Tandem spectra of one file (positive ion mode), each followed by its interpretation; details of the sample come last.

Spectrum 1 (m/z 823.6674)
(823.6668 : 1000)[C46H93N2NaO6P+ precursor] (764.5938 : 215)[C43H84NNaO6P+ (C3H9N lost)] (640.5999 : 114) (821.0638 : 9) (719.5244 : 7)
Which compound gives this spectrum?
Lipid SM 41:1;O2 (C46H93N2O6P, [M+Na]+); chains and positions are not fixed. Observed at 8.1 min.

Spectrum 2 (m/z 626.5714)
(341.3047 : 1000)[C21H41O3+] (337.2739 : 334)[C21H37O3+] (591.5334 : 326)[C38H71O4+ (H2O + NH3 lost)] (626.5751 : 322)[C38H76NO5+ precursor] (327.2899 : 175)[C20H39O3+] (339.2911 : 175)[C21H39O3+] (285.2815 : 42) (313.2760 : 36)
Best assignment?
C38H76NO5+; most likely C38H72O5 as [M+NH4]+. No structure assigned. Observed at 8.1 min.

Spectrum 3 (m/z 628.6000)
(628.6030 : 1000)[C42H78NO2+ precursor] (262.2533 : 221)[C18H32N+] (264.2687 : 202)[C18H34N+] (341.3059 : 140) (591.5336 : 100) (610.5911 : 68)[C42H76NO+ (H2O lost)] (339.2890 : 52) (327.2902 : 51) (626.5727 : 40) (337.2739 : 35) (282.2803 : 30)[C18H36NO+] (280.2649 : 28)[C18H34NO+] (598.5903 : 21)[C41H76NO+ (CH2O lost)] (250.2533 : 19)[C17H32N+] (626.6198 : 17) (609.5507 : 15) (252.2675 : 14)[C17H34N+] (593.5389 : 11) (353.3064 : 11) (313.2759 : 10) (626.5052 : 8) (626.5278 : 8)
What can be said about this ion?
Precursor ion composition C42H78NO2+; no structure assigned. Observed at 8.1 min.

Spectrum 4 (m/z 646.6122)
(628.6038 : 1000)[C42H78NO2+ (H2O lost)] (264.2691 : 212)[C18H34N+] (262.2535 : 204)[C18H32N+] (646.6091 : 143)[C42H80NO3+ precursor] (610.5911 : 78)[C42H76NO+ (2 H2O lost)] (628.5390 : 45) (341.3072 : 37) (282.2788 : 36) (280.2632 : 34)
What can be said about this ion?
Composition C42H80NO3+; not identified further. Observed at 8.1 min.

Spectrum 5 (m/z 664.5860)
(629.5518 : 1000)[C41H73O4+ (H2O + NH3 lost)] (664.5888 : 727)[C41H78NO5+ precursor] (367.3213 : 402)[C23H43O3+] (337.2744 : 360)[C21H37O3+] (647.5609 : 269)[C41H75O5+ (NH3 lost)] (339.2897 : 114)[C21H39O3+] (365.3052 : 108)[C23H41O3+] (596.5970 : 99) (578.5895 : 90)[C38H76NO2+ (C3H2O3 lost)]
Which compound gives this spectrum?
diacylglycerol; DG 18:2_20:1; C41H74O5; [M+NH4]+. Observed at 8.1 min.

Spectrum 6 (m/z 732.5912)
(732.5920 : 1000)[C41H83NO7P+ precursor] (341.3055 : 190)[C21H41O3+] (629.5498 : 181)[C41H73O4+] (313.2742 : 151)[C19H37O3+] (184.0728 : 109)[C5H15NO4P+] (664.5887 : 101) (420.3243 : 97)[C22H47NO4P+] (392.2921 : 90)[C20H43NO4P+] (591.5703 : 65)[C39H75O3+] (617.1801 : 47) (647.5557 : 29) (677.5488 : 28)[C38H78O7P+ (C3H5N lost)] (367.3239 : 21)[C26H41N+•] (714.5834 : 18)[C41H81NO6P+ (H2O lost)] (677.5877 : 14)[C39H82O6P+ (C2HNO lost)] (337.2708 : 13) (677.6522 : 11) (579.5400 : 11) (677.4419 : 10) (436.2839 : 10)[C21H43NO6P+] (369.3345 : 10)[C23H45O3+] (629.5043 : 9)[C40H70O3P+]
Identity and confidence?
Composition C41H83NO7P+; not identified further. Observed at 8.2 min.

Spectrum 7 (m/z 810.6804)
(810.6774 : 1000)[C48H92NO8+ precursor] (630.6193 : 251)[C42H80NO2+] (264.2689 : 105)[C18H34N+] (648.6299 : 86)[C42H82NO3+] (632.6346 : 43)[C42H82NO2+] (618.6187 : 36)[C41H80NO2+] (184.0730 : 33) (252.2687 : 15)[C17H34N+] (384.3842 : 11)[C24H50NO2+] (808.1193 : 11) (616.1786 : 8) (282.2800 : 8)
Identity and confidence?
hexosylceramide; HexCer 18:1;O2/24:1; C48H91NO8; [M+H]+. Double-bond positions are not determined. Observed at 8.2 min.

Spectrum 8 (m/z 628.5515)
(628.5472 : 1000)[C37H74NO6+ precursor] (355.2849 : 865)[C21H39O4+] (551.5041 : 240)[C35H67O4+ (C2H7NO2 lost)] (383.3156 : 167)[C23H43O4+] (523.4704 : 160)[C33H63O4+] (239.2375 : 33)[C16H31O+] (411.3459 : 29)[C25H47O4+]
Identity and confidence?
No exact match. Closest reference: TG 40:0 ([M+NH4]+ 712.6450), shifted by -84.0939 (-C6H12). Ion C37H74NO6+, neutral C37H70O6. Most simply C6H12 fewer (shorter chain), position undetermined. Treat the relationship as a lead only. Observed at 8.3 min.

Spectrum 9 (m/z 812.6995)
(794.6874 : 1000)[C48H92NO7+ (H2O lost)] (812.6960 : 399)[C48H94NO8+ precursor] (632.6340 : 270)[C42H82NO2+] (264.2690 : 178)[C18H34N+] (614.6234 : 105)[C42H80NO+] (184.0732 : 40) (650.6444 : 37) (794.6071 : 34)
Identity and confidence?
C48H94NO8+; most likely C48H93NO8 as [M+H]+. No structure assigned. Observed at 8.4 min.

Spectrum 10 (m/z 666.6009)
(631.5671 : 1000)[C41H75O4+ (H2O + NH3 lost)] (644.5967 : 742) (666.6038 : 580)[C41H80NO5+ precursor] (630.6199 : 546) (367.3221 : 354)[C23H43O3+] (339.2910 : 334)[C21H39O3+] (264.2687 : 148)[C18H34N+] (649.5766 : 108)[C41H77O5+ (NH3 lost)] (341.3054 : 94)[C21H41O3+] (365.3066 : 84)[C23H41O3+] (612.6080 : 42) (644.4907 : 39) (369.3362 : 31) (313.2750 : 30) (630.4791 : 30)
What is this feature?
Fragments are those of a diacylglycerol. Mass fits DG 18:1_20:1, C41H76O5, as [M+NH4]+. Observed at 8.5 min.

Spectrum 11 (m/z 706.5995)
(706.5982 : 1000)[C43H80NO6+ precursor] (601.5197 : 338)[C39H69O4+] (407.3157 : 306)[C25H43O4+] (409.3317 : 263)[C25H45O4+] (657.5848 : 191) (689.5740 : 48)[C43H77O6+ (NH3 lost)] (59.0632 : 28) (657.4930 : 23) (440.3819 : 20) (433.3299 : 19)[C27H45O4+] (263.2368 : 17)[C18H31O+] (411.3478 : 17)[C25H47O4+] (405.2979 : 16)[C25H41O4+] (573.4889 : 12) (383.3176 : 12) (439.3788 : 11) (630.6226 : 11)
What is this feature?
Composition C43H80NO6+; not identified further. Observed at 8.6 min.

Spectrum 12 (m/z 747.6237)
(706.5995 : 1000)[C43H80NO6+ (C2H3N lost)] (601.5190 : 350)[C39H69O4+] (407.3161 : 284)[C25H43O4+] (706.6826 : 272) (409.3333 : 225) (606.5547 : 60) (184.0723 : 54) (689.5695 : 41)[C43H77O6+ (C2H6N2 lost)]
Which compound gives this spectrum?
Composition C45H83N2O6+; not identified further. Another ion of the same compound would help confirm this. Observed at 8.6 min.

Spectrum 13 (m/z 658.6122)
(658.6108 : 1000)[C41H81NNaO3+ precursor] (618.6181 : 302) (264.2692 : 126)[C18H34N+] (636.6283 : 53) (600.6097 : 34)[C41H78NO+ (H3NaO2 lost)] (282.2795 : 18)[C18H36NO+] (252.2695 : 10) (599.4963 : 10)
What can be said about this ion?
C41H81NNaO3+; most likely C41H81NO3 as [M+Na]+. No structure assigned. Observed at 8.7 min.

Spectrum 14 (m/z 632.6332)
(632.6337 : 1000)[C42H82NO2+ precursor] (264.2689 : 424)[C18H34N+] (614.6241 : 121)[C42H80NO+ (H2O lost)] (282.2798 : 70)[C18H36NO+] (252.2689 : 43)[C17H34N+] (602.5167 : 40) (623.5040 : 38) (602.6224 : 32)[C41H80NO+ (CH2O lost)] (368.3892 : 17) (630.6390 : 14)
Which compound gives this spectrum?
Composition C42H82NO2+; not identified further. Observed at 8.9 min.

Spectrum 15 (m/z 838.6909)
(838.6907 : 1000)[C53H92NO6+ precursor] (599.5025 : 124)[C39H67O4+] (597.4882 : 116)[C39H65O4+] (541.4247 : 92)[C35H57O4+] (821.6657 : 86)[C53H89O6+ (NH3 lost)] (184.0724 : 45) (543.4359 : 44) (761.5034 : 33) (820.5515 : 33) (773.5431 : 32) (337.2744 : 24)[C21H37O3+] (653.5483 : 21)[C43H73O4+] (791.5518 : 21) (569.4548 : 18)[C37H61O4+] (571.4707 : 18)[C37H63O4+] (573.4839 : 17) (779.6074 : 15) (551.5010 : 15)[C35H67O4+] (517.4233 : 13)[C33H57O4+] (804.5714 : 10) (491.4129 : 8) (521.2597 : 8)
Annotation?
Level 3: TG 50:7 | C53H88O6 | [M+NH4]+. Observed at 9.3 min.

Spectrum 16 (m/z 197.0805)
(197.0807 : 1000)[C10H13O4+ precursor] (154.0623 : 396)[C8H10O3+•] (151.0750 : 216)[C9H11O2+ (CH2O2 lost)] (182.0570 : 188)[C9H10O4+•] (169.0856 : 156)[C9H13O3+ (CO lost)] (136.0516 : 106)[C8H8O2+•] (111.0438 : 99)[C6H7O2+ (C4H6O2 lost)] (83.0496 : 75)[C5H7O+] (139.0388 : 74)[C7H7O3+ (C3H6O lost)] (164.0468 : 62)[C9H8O3+•] (79.0558 : 58) (123.0809 : 49)[C8H11O+ (C2H2O3 lost)] (167.0334 : 44)[C8H7O4+ (C2H6 lost)] (137.0590 : 38)[C8H9O2+ (C2H4O2 lost)] (80.0633 : 28) (107.0485 : 27)[C7H7O+ (C3H6O3 lost)] (116.9684 : 27) (53.0423 : 24) (153.0540 : 21)[C8H9O3+ (C2H4O lost)] (181.0498 : 20)[C9H9O4+ (CH4 lost)] (108.0573 : 19) (135.0436 : 18)[C8H7O2+ (C2H6O2 lost)]
Which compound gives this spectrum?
Composition C10H13O4+; not identified further. Observed at 9.4 min.

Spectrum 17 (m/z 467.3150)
(467.3161 : 1000)[C30H43O4+ precursor] (197.0806 : 531)[C10H13O4+] (455.3163 : 234) (449.3057 : 70)[C30H41O3+ (H2O lost)] (237.1118 : 57)[C13H17O4+] (441.2986 : 46)[C28H41O4+ (C2H2 lost)] (435.2883 : 43)[C29H39O3+ (CH4O lost)] (217.1960 : 34)[C16H25+] (231.1019 : 33)[C14H15O3+] (181.0857 : 33)[C10H13O3+] (423.2905 : 26)[C28H39O3+ (C2H4O lost)] (257.2263 : 24)[C19H29+] (263.1296 : 23) (215.1793 : 22)[C16H23+] (161.1309 : 21) (221.1171 : 21) (195.1008 : 21) (203.1806 : 20) (149.1317 : 20) (154.0625 : 20) (147.1160 : 20) (251.1276 : 19)
What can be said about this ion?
Formula only (level 4): ion C30H43O4+; adduct uncertain. Observed at 9.4 min.

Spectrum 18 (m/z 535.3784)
(535.3789 : 1000)[C35H51O4+ precursor] (197.0806 : 409)[C10H13O4+] (523.3809 : 234) (509.3638 : 52)[C33H49O4+ (C2H2 lost)] (237.1126 : 43)[C13H17O4+] (517.3682 : 38)[C35H49O3+ (H2O lost)] (503.3524 : 30)[C34H47O3+ (CH4O lost)] (505.3688 : 19)[C34H49O3+ (CH2O lost)] (231.1005 : 17)[C14H15O3+] (181.0855 : 17)[C10H13O3+] (217.1955 : 16) (175.1482 : 16) (215.1801 : 16) (285.2581 : 16) (163.1477 : 16) (263.1298 : 15) (149.1330 : 15) (203.1804 : 14) (161.1316 : 14) (283.2408 : 14) (251.1293 : 13) (147.1164 : 13)
Which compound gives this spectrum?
The ion is best explained as C35H51O4+. Observed at 9.4 min.

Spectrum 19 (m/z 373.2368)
(197.0804 : 1000)[C10H13O4+] (373.2383 : 804)[C23H33O4+ precursor] (237.1116 : 276)[C13H17O4+] (355.2250 : 156)[C23H31O3+ (H2O lost)] (263.1263 : 116) (341.2126 : 102)[C22H29O3+ (CH4O lost)] (231.1001 : 98) (151.0745 : 92)[C9H11O2+] (271.9443 : 72) (167.0697 : 71)[C9H11O3+] (327.2356 : 70) (163.1489 : 70)[C12H19+] (219.1031 : 67) (221.1189 : 65) (245.1159 : 65) (291.1754 : 63)[C21H23O+ (C2H10O3 lost)] (182.0587 : 62) (181.0840 : 60) (211.0975 : 60)[C11H15O4+] (255.0017 : 55) (81.0702 : 55)[C6H9+] (251.1299 : 55)
What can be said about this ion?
Composition C23H33O4+; not identified further. Observed at 9.5 min.
Ranked candidates for C23H32O4 [M+H]+: 0.05 Metachromin T, COc1cc(OC)c2c(c1O)C=CC(C)(CCC1(C)CCC=C(C)C1C)O2 | 0.04 CC=C(CC1=C(C)C(=O)C(OC)=C(OC)C1=O)CC(C)(C)CC=C1CC1C | 0.03 COC1=CC(=O)C(OC)=C(CC2(C)C(C)CCC3(C)C(C)=CCCC32)C1=O | 0.88 other

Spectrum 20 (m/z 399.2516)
(399.2533 : 1000)[C25H35O4+ precursor] (197.0810 : 665)[C10H13O4+] (387.2524 : 191) (395.3667 : 184) (395.0742 : 148) (381.2439 : 140)[C25H33O3+ (H2O lost)] (201.0445 : 113) (219.0563 : 93) (299.1649 : 81)[C19H23O3+] (237.1126 : 79)[C13H17O4+] (373.2437 : 74) (367.2295 : 67) (149.1328 : 54)[C11H17+] (181.0844 : 53) (199.0710 : 50) (211.0957 : 50)[C11H15O4+] (231.1013 : 48)[C14H15O3+] (223.0985 : 47) (263.1273 : 45)[C15H19O4+] (205.0886 : 42) (207.1023 : 41)[C12H15O3+] (219.1022 : 41)[C13H15O3+]
What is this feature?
Composition C25H35O4+; not identified further. Observed at 9.5 min.
Ranked candidates for C25H34O4 [M+H]+: 0.47 COC1=C(OC)C(=O)C(CCCCCCCCCCc2ccccc2)=C(C)C1=O | 0.53 other

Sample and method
Sample origin: Rattus norvegicus
Preparation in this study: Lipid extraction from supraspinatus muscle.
Run details: health: rotator cuff tear; setting: right shoulder; material: supraspinatus muscle; time: 0 days after surgery
Study: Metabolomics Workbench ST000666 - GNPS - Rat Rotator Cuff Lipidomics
